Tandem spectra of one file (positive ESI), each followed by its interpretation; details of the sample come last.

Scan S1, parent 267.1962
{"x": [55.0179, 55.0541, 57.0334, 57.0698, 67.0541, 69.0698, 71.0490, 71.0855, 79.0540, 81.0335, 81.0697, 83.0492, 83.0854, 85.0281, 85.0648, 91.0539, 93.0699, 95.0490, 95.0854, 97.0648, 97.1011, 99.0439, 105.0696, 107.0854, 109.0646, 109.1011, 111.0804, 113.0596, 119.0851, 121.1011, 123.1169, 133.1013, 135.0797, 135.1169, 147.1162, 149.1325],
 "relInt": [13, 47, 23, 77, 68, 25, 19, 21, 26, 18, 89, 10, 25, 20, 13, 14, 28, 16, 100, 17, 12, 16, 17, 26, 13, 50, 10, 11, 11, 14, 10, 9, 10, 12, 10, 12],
 "annotation": ["C3H3O+", "C4H7+", "", "C4H9+", "C5H7+", "C5H9+ (C11H18O3 lost)", "C4H7O+ (C12H20O2 lost)", "C5H11+ (C11H16O3 lost)", "C6H7+ (C10H20O3 lost)", "C5H5O+ (C11H22O2 lost)", "C6H9+ (C10H18O3 lost)", "C5H7O+ (C11H20O2 lost)", "C6H11+ (C10H16O3 lost)", "", "C5H9O+ (C11H18O2 lost)", "C7H7+ (C9H20O3 lost)", "C7H9+ (C9H18O3 lost)", "C6H7O+ (C10H20O2 lost)", "C7H11+ (C9H16O3 lost)", "C6H9O+ (C10H18O2 lost)", "C7H13+ (C9H14O3 lost)", "", "C8H9+ (C8H18O3 lost)", "C8H11+ (C8H16O3 lost)", "C7H9O+ (C9H18O2 lost)", "C8H13+ (C8H14O3 lost)", "C7H11O+ (C9H16O2 lost)", "", "C9H11+ (C7H16O3 lost)", "C9H13+ (C7H14O3 lost)", "C9H15+ (C7H12O3 lost)", "", "C9H11O+ (C7H16O2 lost)", "C10H15+ (C6H12O3 lost)", "C11H15+ (C5H12O3 lost)", "C11H17+ (C5H10O3 lost)"]}
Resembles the [M+H]+ spectrum of FA 18:2;O (m/z 297.2424); the precursor differs by -C2H6. Ion C16H27O3+, neutral C16H26O3. The scaffold is a hypothesis. Observed at 8.4 min.

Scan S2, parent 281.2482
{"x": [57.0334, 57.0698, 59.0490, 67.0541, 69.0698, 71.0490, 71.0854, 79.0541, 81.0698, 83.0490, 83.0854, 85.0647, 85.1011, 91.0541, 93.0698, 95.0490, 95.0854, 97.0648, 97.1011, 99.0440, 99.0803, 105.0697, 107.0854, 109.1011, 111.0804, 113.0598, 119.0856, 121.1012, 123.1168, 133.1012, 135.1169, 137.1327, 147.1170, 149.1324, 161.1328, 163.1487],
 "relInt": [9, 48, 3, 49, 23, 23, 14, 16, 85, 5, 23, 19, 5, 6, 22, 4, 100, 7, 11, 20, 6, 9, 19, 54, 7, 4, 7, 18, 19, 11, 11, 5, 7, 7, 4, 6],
 "annotation": ["C3H5O+", "C4H9+", "", "C5H7+", "C5H9+", "C4H7O+", "C5H11+", "C6H7+", "C6H9+", "C5H7O+ (C13H26O lost)", "C6H11+ (C12H22O2 lost)", "C5H9O+ (C13H24O lost)", "C6H13+ (C12H20O2 lost)", "C7H7+ (C11H26O2 lost)", "C7H9+ (C11H24O2 lost)", "", "C7H11+ (C11H22O2 lost)", "C6H9O+ (C12H24O lost)", "C7H13+ (C11H20O2 lost)", "C5H7O2+ (C13H26 lost)", "C6H11O+ (C12H22O lost)", "C8H9+ (C10H24O2 lost)", "C8H11+ (C10H22O2 lost)", "C8H13+ (C10H20O2 lost)", "C7H11O+ (C11H22O lost)", "", "C9H11+ (C9H22O2 lost)", "C9H13+ (C9H20O2 lost)", "C9H15+ (C9H18O2 lost)", "", "C10H15+ (C8H18O2 lost)", "C10H17+ (C8H16O2 lost)", "C11H15+ (C7H18O2 lost)", "C11H17+ (C7H16O2 lost)", "", "C12H19+ (C6H14O2 lost)"]}
Ion formula C18H33O2+; adduct and structure open. Estimated probability 1.00. Observed at 8.6 min.

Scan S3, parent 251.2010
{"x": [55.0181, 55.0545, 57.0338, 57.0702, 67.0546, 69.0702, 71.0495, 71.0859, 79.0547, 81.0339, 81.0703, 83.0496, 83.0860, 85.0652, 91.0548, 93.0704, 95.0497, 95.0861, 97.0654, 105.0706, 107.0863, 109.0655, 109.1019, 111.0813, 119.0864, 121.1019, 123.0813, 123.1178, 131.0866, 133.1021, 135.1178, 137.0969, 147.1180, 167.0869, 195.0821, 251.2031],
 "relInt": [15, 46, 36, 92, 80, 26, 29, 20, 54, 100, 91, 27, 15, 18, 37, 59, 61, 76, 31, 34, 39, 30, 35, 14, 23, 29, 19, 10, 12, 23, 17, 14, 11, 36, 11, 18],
 "annotation": ["C3H3O+ (C13H24O lost)", "C4H7+ (C12H20O2 lost)", "C3H5O+ (C13H22O lost)", "C4H9+ (C12H18O2 lost)", "C5H7+ (C11H20O2 lost)", "C5H9+ (C11H18O2 lost)", "C4H7O+ (C12H20O lost)", "C5H11+ (C11H16O2 lost)", "C6H7+ (C10H20O2 lost)", "C5H5O+ (C11H22O lost)", "C6H9+ (C10H18O2 lost)", "C5H7O+ (C11H20O lost)", "C6H11+ (C10H16O2 lost)", "C5H9O+ (C11H18O lost)", "C7H7+ (C9H20O2 lost)", "C7H9+ (C9H18O2 lost)", "C6H7O+ (C10H20O lost)", "C7H11+ (C9H16O2 lost)", "C6H9O+ (C10H18O lost)", "C8H9+ (C8H18O2 lost)", "C8H11+ (C8H16O2 lost)", "C7H9O+ (C9H18O lost)", "C8H13+ (C8H14O2 lost)", "C7H11O+ (C9H16O lost)", "C9H11+ (C7H16O2 lost)", "C9H13+ (C7H14O2 lost)", "C8H11O+ (C8H16O lost)", "C9H15+ (C7H12O2 lost)", "", "", "C10H15+ (C6H12O2 lost)", "C9H13O+ (C7H14O lost)", "", "", "", "C16H27O2+ precursor"]}
Ion formula C16H27O2+; adduct and structure open. Estimated probability 0.99. Observed at 8.6 min.

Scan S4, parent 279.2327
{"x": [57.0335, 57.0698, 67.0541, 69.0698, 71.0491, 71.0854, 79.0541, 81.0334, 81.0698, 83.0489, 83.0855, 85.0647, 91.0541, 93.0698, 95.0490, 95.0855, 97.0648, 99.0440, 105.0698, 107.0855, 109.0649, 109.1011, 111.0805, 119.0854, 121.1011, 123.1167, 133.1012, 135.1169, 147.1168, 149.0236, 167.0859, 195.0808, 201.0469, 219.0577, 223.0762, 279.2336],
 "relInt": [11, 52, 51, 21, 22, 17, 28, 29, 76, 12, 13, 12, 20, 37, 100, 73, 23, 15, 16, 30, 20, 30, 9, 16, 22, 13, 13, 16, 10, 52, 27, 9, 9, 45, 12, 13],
 "annotation": ["C3H5O+", "C4H9+", "C5H7+", "C5H9+", "C4H7O+", "C5H11+", "C6H7+", "C5H5O+ (C13H26O lost)", "C6H9+ (C12H22O2 lost)", "C5H7O+ (C13H24O lost)", "C6H11+ (C12H20O2 lost)", "C5H9O+ (C13H22O lost)", "C7H7+ (C11H24O2 lost)", "C7H9+ (C11H22O2 lost)", "C6H7O+ (C12H24O lost)", "C7H11+ (C11H20O2 lost)", "C6H9O+ (C12H22O lost)", "C5H7O2+ (C13H24 lost)", "C8H9+ (C10H22O2 lost)", "C8H11+ (C10H20O2 lost)", "C7H9O+ (C11H22O lost)", "C8H13+ (C10H18O2 lost)", "C7H11O+ (C11H20O lost)", "C9H11+ (C9H20O2 lost)", "C9H13+ (C9H18O2 lost)", "C9H15+ (C9H16O2 lost)", "", "C10H15+ (C8H16O2 lost)", "C11H15+ (C7H16O2 lost)", "", "", "", "", "", "", "C18H31O2+ precursor"]}
Ion formula C18H31O2+; adduct and structure open. Estimated probability 1.00. Observed at 8.6 min.

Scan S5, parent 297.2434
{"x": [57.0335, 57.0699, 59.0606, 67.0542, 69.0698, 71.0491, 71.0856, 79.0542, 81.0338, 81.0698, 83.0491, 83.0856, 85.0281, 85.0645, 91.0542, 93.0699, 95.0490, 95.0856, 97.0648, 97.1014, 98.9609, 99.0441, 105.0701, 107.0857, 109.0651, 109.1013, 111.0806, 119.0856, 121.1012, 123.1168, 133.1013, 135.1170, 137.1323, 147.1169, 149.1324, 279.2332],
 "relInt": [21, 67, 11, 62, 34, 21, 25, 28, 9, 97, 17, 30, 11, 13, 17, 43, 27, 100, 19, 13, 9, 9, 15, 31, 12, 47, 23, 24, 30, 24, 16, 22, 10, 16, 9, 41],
 "annotation": ["C3H5O+", "C4H9+", "", "C5H7+", "C5H9+", "C4H7O+", "C5H11+", "C6H7+", "C5H5O+", "C6H9+", "C5H7O+", "C6H11+", "C4H5O2+", "C5H9O+", "C7H7+", "C7H9+", "C6H7O+", "C7H11+", "C6H9O+", "C7H13+", "", "C5H7O2+ (C13H26O lost)", "C8H9+ (C10H24O3 lost)", "C8H11+ (C10H22O3 lost)", "C7H9O+ (C11H24O2 lost)", "C8H13+ (C10H20O3 lost)", "C7H11O+ (C11H22O2 lost)", "C9H11+ (C9H22O3 lost)", "C9H13+ (C9H20O3 lost)", "C9H15+ (C9H18O3 lost)", "", "C10H15+ (C8H18O3 lost)", "C10H17+ (C8H16O3 lost)", "C11H15+ (C7H18O3 lost)", "C11H17+ (C7H16O3 lost)", "C18H31O2+ (H2O lost)"]}
Ion formula C18H33O3+; adduct and structure open. Estimated probability 1.00. Observed at 8.6 min.

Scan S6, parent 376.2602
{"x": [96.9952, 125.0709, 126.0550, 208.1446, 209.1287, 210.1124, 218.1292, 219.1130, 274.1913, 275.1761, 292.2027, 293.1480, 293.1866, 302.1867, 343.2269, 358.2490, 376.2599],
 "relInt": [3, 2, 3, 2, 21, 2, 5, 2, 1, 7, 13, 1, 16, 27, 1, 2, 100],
 "annotation": ["", "C6H9N2O+", "C6H8NO2+", "C11H18N3O+ (C10H16O2 lost)", "C11H17N2O2+ (C10H17NO lost)", "C11H16NO3+ (C10H18N2 lost)", "C12H16N3O+ (C9H18O2 lost)", "C12H15N2O2+ (C9H19NO lost)", "", "C16H23N2O2+ (C5H11NO lost)", "C16H26N3O2+ (C5H8O lost)", "", "C16H25N2O3+ (C5H9N lost)", "C17H24N3O2+ (C4H10O lost)", "", "C21H32N3O2+ (H2O lost)", "C21H34N3O3+ precursor"]}
Ion formula C21H34N3O3+; adduct and structure open. Likely class: Benzene and substituted derivatives. Estimated probability 0.94. Observed at 8.9 min.

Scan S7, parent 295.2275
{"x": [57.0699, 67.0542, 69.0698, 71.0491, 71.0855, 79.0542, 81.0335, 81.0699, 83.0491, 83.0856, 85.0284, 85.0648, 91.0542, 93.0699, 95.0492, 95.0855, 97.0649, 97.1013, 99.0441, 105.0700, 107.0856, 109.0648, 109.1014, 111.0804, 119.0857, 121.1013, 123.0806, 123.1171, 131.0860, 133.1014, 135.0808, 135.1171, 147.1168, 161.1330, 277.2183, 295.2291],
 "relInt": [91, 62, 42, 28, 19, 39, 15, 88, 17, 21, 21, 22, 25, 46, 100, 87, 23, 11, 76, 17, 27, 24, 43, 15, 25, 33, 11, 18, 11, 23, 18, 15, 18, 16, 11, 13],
 "annotation": ["C4H9+", "C5H7+", "C5H9+", "C4H7O+", "C5H11+", "C6H7+", "C5H5O+", "C6H9+", "C5H7O+", "C6H11+", "C4H5O2+", "C5H9O+", "C7H7+", "C7H9+", "C6H7O+", "C7H11+", "C6H9O+ (C12H22O2 lost)", "C7H13+ (C11H18O3 lost)", "C5H7O2+ (C13H24O lost)", "C8H9+ (C10H22O3 lost)", "C8H11+ (C10H20O3 lost)", "C7H9O+ (C11H22O2 lost)", "C8H13+ (C10H18O3 lost)", "C7H11O+ (C11H20O2 lost)", "C9H11+ (C9H20O3 lost)", "C9H13+ (C9H18O3 lost)", "C8H11O+ (C10H20O2 lost)", "C9H15+ (C9H16O3 lost)", "C10H11+ (C8H20O3 lost)", "", "C9H11O+ (C9H20O2 lost)", "C10H15+ (C8H16O3 lost)", "C11H15+ (C7H16O3 lost)", "C12H17+ (C6H14O3 lost)", "", "C18H31O3+ precursor"]}
Ion formula C18H31O3+; adduct and structure open. Estimated probability 1.00. Observed at 8.9 min.

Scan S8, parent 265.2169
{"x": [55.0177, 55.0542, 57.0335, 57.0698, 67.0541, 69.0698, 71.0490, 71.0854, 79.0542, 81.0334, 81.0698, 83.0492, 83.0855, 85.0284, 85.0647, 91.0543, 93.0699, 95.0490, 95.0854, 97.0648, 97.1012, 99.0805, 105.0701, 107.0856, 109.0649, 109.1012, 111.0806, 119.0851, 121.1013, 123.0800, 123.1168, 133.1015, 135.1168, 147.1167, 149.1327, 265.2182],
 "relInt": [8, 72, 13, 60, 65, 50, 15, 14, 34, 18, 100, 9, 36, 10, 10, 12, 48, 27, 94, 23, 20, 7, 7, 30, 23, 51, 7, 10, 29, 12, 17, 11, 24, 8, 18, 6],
 "annotation": ["C3H3O+", "C4H7+", "C3H5O+", "C4H9+", "C5H7+ (C12H22O2 lost)", "C5H9+ (C12H20O2 lost)", "C4H7O+ (C13H22O lost)", "C5H11+ (C12H18O2 lost)", "C6H7+ (C11H22O2 lost)", "C5H5O+ (C12H24O lost)", "C6H9+ (C11H20O2 lost)", "C5H7O+ (C12H22O lost)", "C6H11+ (C11H18O2 lost)", "C4H5O2+ (C13H24 lost)", "C5H9O+ (C12H20O lost)", "C7H7+ (C10H22O2 lost)", "C7H9+ (C10H20O2 lost)", "C6H7O+ (C11H22O lost)", "C7H11+ (C10H18O2 lost)", "C6H9O+ (C11H20O lost)", "C7H13+ (C10H16O2 lost)", "C6H11O+ (C11H18O lost)", "C8H9+ (C9H20O2 lost)", "C8H11+ (C9H18O2 lost)", "C7H9O+ (C10H20O lost)", "C8H13+ (C9H16O2 lost)", "C7H11O+ (C10H18O lost)", "C9H11+ (C8H18O2 lost)", "C9H13+ (C8H16O2 lost)", "C8H11O+ (C9H18O lost)", "C9H15+ (C8H14O2 lost)", "", "C10H15+ (C7H14O2 lost)", "C11H15+ (C6H14O2 lost)", "C11H17+ (C6H12O2 lost)", "C17H29O2+ precursor"]}
Ion formula C17H29O2+; adduct and structure open. Likely class: Fatty Acyls. Estimated probability 1.00. Observed at 8.9 min.

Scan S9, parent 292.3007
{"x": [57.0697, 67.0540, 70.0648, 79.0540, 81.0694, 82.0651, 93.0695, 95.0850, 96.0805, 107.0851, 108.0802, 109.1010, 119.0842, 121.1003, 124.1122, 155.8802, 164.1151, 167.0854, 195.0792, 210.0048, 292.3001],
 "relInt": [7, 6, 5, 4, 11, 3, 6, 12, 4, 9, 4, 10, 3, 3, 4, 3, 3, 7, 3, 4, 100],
 "annotation": ["C4H9+", "C5H7+", "C4H8N+", "C6H7+", "C6H9+", "C5H8N+", "C7H9+ (C13H29N lost)", "C7H11+ (C13H27N lost)", "C6H10N+ (C14H28 lost)", "C8H11+ (C12H27N lost)", "C7H10N+ (C13H28 lost)", "C8H13+ (C12H25N lost)", "", "C9H13+ (C11H25N lost)", "C8H14N+ (C12H24 lost)", "", "", "", "", "", "C20H38N+ precursor"]}
Ion formula C20H38N+; adduct and structure open. Estimated probability 0.95. Observed at 9.0 min.

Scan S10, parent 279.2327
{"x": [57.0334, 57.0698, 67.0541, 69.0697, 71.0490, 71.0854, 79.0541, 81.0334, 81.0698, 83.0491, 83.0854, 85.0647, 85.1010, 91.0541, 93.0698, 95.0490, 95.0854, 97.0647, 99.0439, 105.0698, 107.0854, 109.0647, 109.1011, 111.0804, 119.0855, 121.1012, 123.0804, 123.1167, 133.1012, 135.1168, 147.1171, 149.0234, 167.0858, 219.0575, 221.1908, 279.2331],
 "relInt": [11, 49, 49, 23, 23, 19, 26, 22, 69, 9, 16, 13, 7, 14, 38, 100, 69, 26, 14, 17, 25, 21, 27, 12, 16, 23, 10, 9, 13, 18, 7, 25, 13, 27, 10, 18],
 "annotation": ["C3H5O+", "C4H9+", "C5H7+", "C5H9+", "C4H7O+", "C5H11+", "C6H7+", "C5H5O+ (C13H26O lost)", "C6H9+ (C12H22O2 lost)", "C5H7O+ (C13H24O lost)", "C6H11+ (C12H20O2 lost)", "C5H9O+ (C13H22O lost)", "C6H13+ (C12H18O2 lost)", "C7H7+ (C11H24O2 lost)", "C7H9+ (C11H22O2 lost)", "C6H7O+ (C12H24O lost)", "C7H11+ (C11H20O2 lost)", "C6H9O+ (C12H22O lost)", "C5H7O2+ (C13H24 lost)", "C8H9+ (C10H22O2 lost)", "C8H11+ (C10H20O2 lost)", "C7H9O+ (C11H22O lost)", "C8H13+ (C10H18O2 lost)", "C7H11O+ (C11H20O lost)", "C9H11+ (C9H20O2 lost)", "C9H13+ (C9H18O2 lost)", "C8H11O+ (C10H20O lost)", "C9H15+ (C9H16O2 lost)", "", "C10H15+ (C8H16O2 lost)", "C11H15+ (C7H16O2 lost)", "", "", "", "C15H25O+ (C3H6O lost)", "C18H31O2+ precursor"]}
Ion formula C18H31O2+; adduct and structure open. Estimated probability 0.99. Observed at 9.0 min.

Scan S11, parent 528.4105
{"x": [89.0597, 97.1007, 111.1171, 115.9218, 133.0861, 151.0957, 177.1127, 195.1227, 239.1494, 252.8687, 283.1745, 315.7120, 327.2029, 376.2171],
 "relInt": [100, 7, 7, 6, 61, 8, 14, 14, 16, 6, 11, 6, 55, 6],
 "annotation": ["C4H9O2+", "C7H13+", "C8H15+", "", "", "C6H15O4+", "C8H17O4+", "C8H19O5+", "C10H23O6+", "", "C12H27O7+", "", "C14H31O8+", ""]}
Likely formula C26H54O9 ([M+NH4]+, ion C26H58NO9+). Estimated probability 0.95. Observed at 9.1 min.
Structure candidates for C26H54O9 [M+NH4]+, most likely first: CCCCCCCCCCC(O)COCCOCCOCCOCCOCCOCCOCCO: 0.15; OCCCCCCCCCCCCOCCOCCOCCOCCOCCOCCOCCO (in silico): 0.05; CCCCCCCCCCCC(O)OCCOCCOCCOCCOCCOCCOCCO (in silico): 0.03; something else: 0.77

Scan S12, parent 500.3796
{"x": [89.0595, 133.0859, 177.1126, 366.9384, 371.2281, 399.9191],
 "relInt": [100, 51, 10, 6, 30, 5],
 "annotation": ["C4H9O2+", "", "C8H17O4+", "", "C16H35O9+ (C8H19N lost)", ""]}
Likely formula C24H50O9 ([M+NH4]+, ion C24H54NO9+). Likely class: Organooxygen compounds. Estimated probability 0.97. Observed at 9.2 min.
Structure candidates for C24H50O9 [M+NH4]+, most likely first: CCCCCCCCOCCOCCOCCOCCOCCOCCOCCOCCO: 0.47; CCCCC(CC)COCCOCCOCCOCCOCCOCCOCCOCCO: 0.05; something else: 0.48

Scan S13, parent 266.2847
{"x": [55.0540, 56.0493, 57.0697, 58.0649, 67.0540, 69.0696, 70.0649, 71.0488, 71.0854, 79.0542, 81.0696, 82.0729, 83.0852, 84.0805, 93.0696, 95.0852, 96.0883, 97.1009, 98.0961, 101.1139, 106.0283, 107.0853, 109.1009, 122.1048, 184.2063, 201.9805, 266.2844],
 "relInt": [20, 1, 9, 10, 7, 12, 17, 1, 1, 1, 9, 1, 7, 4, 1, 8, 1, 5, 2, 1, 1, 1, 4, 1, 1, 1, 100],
 "annotation": ["C4H7+", "C3H6N+", "C4H9+", "C3H8N+", "C5H7+ (C13H29N lost)", "C5H9+ (C13H27N lost)", "C4H8N+ (C14H28 lost)", "", "C5H11+ (C13H25N lost)", "C6H7+ (C12H29N lost)", "C6H9+ (C12H27N lost)", "", "C6H11+ (C12H25N lost)", "C5H10N+ (C13H26 lost)", "", "C7H11+ (C11H25N lost)", "", "C7H13+ (C11H23N lost)", "C6H12N+ (C12H24 lost)", "", "", "C8H11+ (C10H25N lost)", "C8H13+ (C10H23N lost)", "", "C12H26N+ (C6H10 lost)", "", "C18H36N+ precursor"]}
Ion formula C18H36N+; adduct and structure open. Estimated probability 1.00. Observed at 9.3 min.

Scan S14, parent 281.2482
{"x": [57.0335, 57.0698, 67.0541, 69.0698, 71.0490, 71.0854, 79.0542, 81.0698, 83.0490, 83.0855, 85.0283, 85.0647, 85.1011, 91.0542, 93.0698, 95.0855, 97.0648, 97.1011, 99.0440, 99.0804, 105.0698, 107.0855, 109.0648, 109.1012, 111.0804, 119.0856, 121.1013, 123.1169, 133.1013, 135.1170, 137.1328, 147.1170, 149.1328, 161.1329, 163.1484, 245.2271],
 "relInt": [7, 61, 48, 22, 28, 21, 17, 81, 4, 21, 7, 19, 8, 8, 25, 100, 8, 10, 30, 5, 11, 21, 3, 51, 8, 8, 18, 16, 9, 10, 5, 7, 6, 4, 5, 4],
 "annotation": ["C3H5O+", "C4H9+", "C5H7+", "C5H9+", "C4H7O+", "C5H11+", "C6H7+", "C6H9+", "C5H7O+ (C13H26O lost)", "C6H11+ (C12H22O2 lost)", "C4H5O2+ (C14H28 lost)", "C5H9O+ (C13H24O lost)", "C6H13+ (C12H20O2 lost)", "C7H7+ (C11H26O2 lost)", "C7H9+ (C11H24O2 lost)", "C7H11+ (C11H22O2 lost)", "C6H9O+ (C12H24O lost)", "C7H13+ (C11H20O2 lost)", "C5H7O2+ (C13H26 lost)", "C6H11O+ (C12H22O lost)", "C8H9+ (C10H24O2 lost)", "C8H11+ (C10H22O2 lost)", "", "C8H13+ (C10H20O2 lost)", "C7H11O+ (C11H22O lost)", "C9H11+ (C9H22O2 lost)", "C9H13+ (C9H20O2 lost)", "C9H15+ (C9H18O2 lost)", "", "C10H15+ (C8H18O2 lost)", "C10H17+ (C8H16O2 lost)", "C11H15+ (C7H18O2 lost)", "C11H17+ (C7H16O2 lost)", "", "C12H19+ (C6H14O2 lost)", ""]}
Ion formula C18H33O2+; adduct and structure open. Estimated probability 1.00. Observed at 9.3 min.
Structure candidates for C18H32O2 [M+H]+, most likely first: octadec-9-ene-2,5-dione, CCCCCCCCC=CCCCC(=O)CCC(C)=O: 0.06; something else: 0.94

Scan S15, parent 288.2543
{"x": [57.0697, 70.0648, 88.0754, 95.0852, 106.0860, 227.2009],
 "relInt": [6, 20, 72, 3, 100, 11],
 "annotation": ["C4H9+", "C4H8N+", "C4H10NO+", "C7H11+ (C9H23NO3 lost)", "C4H12NO2+ (C12H22O lost)", "C14H27O2+ (C2H7NO lost)"]}
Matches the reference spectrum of Lauryl diethanolamide. Formula C16H33NO3, ion [M+H]+, structure CCCCCCCCCCCC(=O)N(CCO)CCO. The spectrum does not place double bonds or branches. (Lipids and lipid-like molecules / Fatty Acyls). Observed at 9.4 min.

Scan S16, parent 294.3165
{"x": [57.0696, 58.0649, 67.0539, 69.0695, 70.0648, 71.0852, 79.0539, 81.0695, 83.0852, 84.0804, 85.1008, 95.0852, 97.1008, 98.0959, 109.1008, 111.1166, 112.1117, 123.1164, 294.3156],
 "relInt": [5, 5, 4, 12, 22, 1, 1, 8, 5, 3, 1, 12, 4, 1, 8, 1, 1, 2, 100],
 "annotation": ["C4H9+", "C3H8N+", "C5H7+", "C5H9+", "C4H8N+", "C5H11+", "", "C6H9+", "C6H11+", "C5H10N+", "", "C7H11+ (C13H29N lost)", "C7H13+ (C13H27N lost)", "C6H12N+ (C14H28 lost)", "C8H13+ (C12H27N lost)", "", "C7H14N+ (C13H26 lost)", "C9H15+ (C11H25N lost)", "C20H40N+ precursor"]}
Ion formula C20H40N+; adduct and structure open. Estimated probability 1.00. Observed at 9.5 min.

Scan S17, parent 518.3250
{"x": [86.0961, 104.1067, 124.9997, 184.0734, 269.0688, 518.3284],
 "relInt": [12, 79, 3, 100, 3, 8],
 "annotation": ["C5H12N+", "C5H14NO+", "", "C5H15NO4P+", "", "C26H49NO7P+ precursor"]}
Fragments are those of a lysophosphatidylcholine. Mass fits LPC 18:3, C26H48NO7P, as [M+H]+. Observed at 9.5 min.

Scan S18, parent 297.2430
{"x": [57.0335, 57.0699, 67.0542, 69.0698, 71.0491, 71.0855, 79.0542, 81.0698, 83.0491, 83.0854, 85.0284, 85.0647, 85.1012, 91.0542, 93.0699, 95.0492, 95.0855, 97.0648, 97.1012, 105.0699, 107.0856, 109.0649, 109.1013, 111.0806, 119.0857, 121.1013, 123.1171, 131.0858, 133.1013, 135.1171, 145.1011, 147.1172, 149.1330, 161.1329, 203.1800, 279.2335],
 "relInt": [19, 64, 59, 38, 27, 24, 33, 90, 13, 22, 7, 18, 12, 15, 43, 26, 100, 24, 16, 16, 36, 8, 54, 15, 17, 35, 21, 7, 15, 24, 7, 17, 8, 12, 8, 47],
 "annotation": ["C3H5O+", "C4H9+", "C5H7+", "C5H9+", "C4H7O+", "C5H11+", "C6H7+", "C6H9+", "C5H7O+", "C6H11+", "C4H5O2+", "C5H9O+", "C6H13+", "C7H7+", "C7H9+", "C6H7O+", "C7H11+", "C6H9O+", "C7H13+", "C8H9+ (C10H24O3 lost)", "C8H11+ (C10H22O3 lost)", "C7H9O+ (C11H24O2 lost)", "C8H13+ (C10H20O3 lost)", "C7H11O+ (C11H22O2 lost)", "C9H11+ (C9H22O3 lost)", "C9H13+ (C9H20O3 lost)", "C9H15+ (C9H18O3 lost)", "C10H11+ (C8H22O3 lost)", "", "C10H15+ (C8H18O3 lost)", "C11H13+ (C7H20O3 lost)", "C11H15+ (C7H18O3 lost)", "C11H17+ (C7H16O3 lost)", "C12H17+ (C6H16O3 lost)", "C15H23+ (C3H10O3 lost)", "C18H31O2+ (H2O lost)"]}
Ion formula C18H33O3+; adduct and structure open. Estimated probability 1.00. Observed at 9.6 min.

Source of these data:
MS platform: Orbitrap ID-X
Study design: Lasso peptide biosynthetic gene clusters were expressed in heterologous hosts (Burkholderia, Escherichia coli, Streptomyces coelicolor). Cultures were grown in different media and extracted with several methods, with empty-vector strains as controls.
Run type: blank
Method: Orbitrap ID-X LC-MS/MS
Title: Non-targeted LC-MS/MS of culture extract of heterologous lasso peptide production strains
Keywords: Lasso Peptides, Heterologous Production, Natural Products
